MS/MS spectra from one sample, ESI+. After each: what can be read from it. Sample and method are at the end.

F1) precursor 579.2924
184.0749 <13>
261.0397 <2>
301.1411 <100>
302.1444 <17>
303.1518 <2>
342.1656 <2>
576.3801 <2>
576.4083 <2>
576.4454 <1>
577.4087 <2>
Composition C32H44NaO8+; not identified further. RT 419 s.
Assigned peaks: 301.1411: C16H22NaO4+

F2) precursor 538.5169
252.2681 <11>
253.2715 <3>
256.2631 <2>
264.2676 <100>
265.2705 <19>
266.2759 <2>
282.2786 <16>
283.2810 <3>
Cer 18:1;O2/16:0, C34H67NO3, [M+H]+; ceramide by its class-specific fragments. RT 562 s.
Assigned peaks: 282.2786: C18H36NO+; 264.2676: C18H34N+; 252.2681: C17H34N+

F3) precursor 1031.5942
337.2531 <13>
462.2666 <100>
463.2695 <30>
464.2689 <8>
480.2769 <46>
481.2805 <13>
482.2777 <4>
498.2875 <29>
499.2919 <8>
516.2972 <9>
Composition C52H91N2O14S2+; not identified further. Likely class: Steroids and steroid derivatives. RT 259 s.
Chance of each structure for C26H45NO7S [2M+H]+: Taurocholic acid, CC(CCC(=O)NCCS(=O)(=O)O)C1CCC2C3C(O)CC4CC(O)CCC4(C)C3CC(O)C12C (0.30); CC1CC(O)CC2CC(O)C3C(CC(O)C4(C)C(C(C)CCC(=O)NCCS(=O)(=O)O)CCC34)C12 (0.03); other (0.67)

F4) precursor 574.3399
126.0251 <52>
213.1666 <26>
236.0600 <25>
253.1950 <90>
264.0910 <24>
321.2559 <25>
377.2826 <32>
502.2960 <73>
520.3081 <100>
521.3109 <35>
C29H51NO8S, [M+H]+, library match (level 2). SMILES C(CC(C)C1CCC2C3C(O)CC4CC(O)CCC4(C)C3CC(O)C12C)C(O)C(C)C(=O)NCCS(=O)(=O)O. RT 269 s.
Assigned peaks: 520.3081: C29H46NO5S+; 377.2826: C27H37O+; 264.0910: C10H18NO5S+; 253.1950: C19H25+; 236.0600: C8H14NO5S+; 213.1666: C13H25S+

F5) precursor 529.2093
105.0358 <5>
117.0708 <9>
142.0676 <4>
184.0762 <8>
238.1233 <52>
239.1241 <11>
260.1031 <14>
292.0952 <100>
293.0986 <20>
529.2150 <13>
Asperphenamate, O=C(NC(COC(=O)C(Cc1ccccc1)NC(=O)c1ccccc1)Cc1ccccc1)c1ccccc1; C32H30N2O4, [M+Na]+. No standard was run. RT 359 s.
Assigned peaks: 529.2150: C32H30N2NaO4+ precursor; 292.0952: C16H15NNaO3+; 238.1233: C16H16NO+ (*CC(Cc1ccccc1)NC(=O)c1ccccc1); 184.0762: C12H10NO+; 117.0708: C9H9+
Chance of each structure for C32H30N2O4 [M+Na]+: Asperphenamate, O=C(NC(COC(=O)C(Cc1ccccc1)NC(=O)c1ccccc1)Cc1ccccc1)c1ccccc1 (0.95); other (0.05)

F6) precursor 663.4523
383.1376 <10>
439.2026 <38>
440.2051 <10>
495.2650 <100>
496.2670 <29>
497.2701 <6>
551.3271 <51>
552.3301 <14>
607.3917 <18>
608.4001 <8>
Putatively Tris(2,4-di-tert-butylphenyl)phosphate (C42H63O4P, [M+H]+): CC(C)(C)c1ccc(OP(=O)(Oc2ccc(C(C)(C)C)cc2C(C)(C)C)Oc2ccc(C(C)(C)C)cc2C(C)(C)C)c(C(C)(C)C)c1. (Organic acids and derivatives / Organic phosphoric acids and derivatives). RT 586 s.
Assigned peaks: 607.3917: C38H56O4P+; 551.3271: C34H48O4P+; 495.2650: C30H40O4P+; 439.2026: C26H32O4P+

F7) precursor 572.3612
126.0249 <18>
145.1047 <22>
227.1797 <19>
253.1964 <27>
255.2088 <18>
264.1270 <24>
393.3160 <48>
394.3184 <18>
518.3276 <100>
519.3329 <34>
Likely formula C30H53NO7S ([M+H]+, ion C30H54NO7S+). Likely class: Steroids and steroid derivatives. RT 301 s.
Assigned peaks: 393.3160: C28H41O+; 264.1270: C11H22NO4S+; 253.1964: C19H25+; 227.1797: C17H23+; 145.1047: C8H17S+
Chance of each structure for C30H53NO7S [M+H]+: CC(CCC(C)C1CCC2C3C(O)CC4CC(O)CCC4(C)C3CC(O)C12C)C(C)C(=O)NCCS(=O)(=O)O (in silico) (0.11); CC(C)C(CCC(C)C1CCC2C3C(O)CC4CC(O)CCC4(C)C3CC(O)C12C)C(=O)NCCS(=O)(=O)O (in silico) (0.03); other (0.86)

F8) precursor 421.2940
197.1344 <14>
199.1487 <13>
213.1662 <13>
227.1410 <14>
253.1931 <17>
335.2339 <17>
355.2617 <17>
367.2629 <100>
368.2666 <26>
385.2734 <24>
Composition C25H41O5+; not identified further. Likely class: Steroids and steroid derivatives. RT 301 s.
Assigned peaks: 385.2734: C25H37O3+; 367.2629: C25H35O2+; 355.2617: C24H35O2+; 199.1487: C15H19+
Chance of each structure: COC(=O)CCC(C)C1CCC2C3C(=O)CC4CC(O)CCC4(C)C3CC(O)C12C as [M+H]+ (0.08); COC(=O)CCC(CO)C1CCC2C3C(O)CC4CC(O)CCC4(C)C3CC(O)C12C as [M+H-H2O]+ (in silico) (0.04); other (0.88)

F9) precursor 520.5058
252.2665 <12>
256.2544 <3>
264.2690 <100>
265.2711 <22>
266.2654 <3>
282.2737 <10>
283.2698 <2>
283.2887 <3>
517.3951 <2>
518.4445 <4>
ceramide; Cer 18:1;O2/16:0; C34H67NO3; [M+H-H2O]+. RT 562 s.
Assigned peaks: 264.2690: C18H34N+

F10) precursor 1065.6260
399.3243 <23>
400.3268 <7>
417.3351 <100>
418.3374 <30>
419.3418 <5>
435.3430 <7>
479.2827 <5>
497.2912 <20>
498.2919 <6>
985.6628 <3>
Composition C54H97O16S2+; not identified further. Likely class: Steroids and steroid derivatives. RT 285 s.
Assigned peaks: 417.3351: C27H45O3+; 399.3243: C27H43O2+
Chance of each structure for C27H48O8S [2M+H]+: 5b-Cyprinol sulfate, CC(CCCC(CO)COS(=O)(=O)O)C1CCC2C3C(O)CC4CC(O)CCC4(C)C3CC(O)C12C (0.24); CC(CCCC(CO)COS(=O)(=O)O)C1CCC2C3C(O)CC4CC(O)CCC4(C)C3C(O)CC12C (0.07); CC(CCCC(C)(O)COS(=O)(=O)O)C1CCC2C3C(O)CC4CC(O)CCC4(C)C3CC(O)C12C (0.03); other (0.66)

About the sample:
Source given for the study: animalia
Instrument: maXis
Preparation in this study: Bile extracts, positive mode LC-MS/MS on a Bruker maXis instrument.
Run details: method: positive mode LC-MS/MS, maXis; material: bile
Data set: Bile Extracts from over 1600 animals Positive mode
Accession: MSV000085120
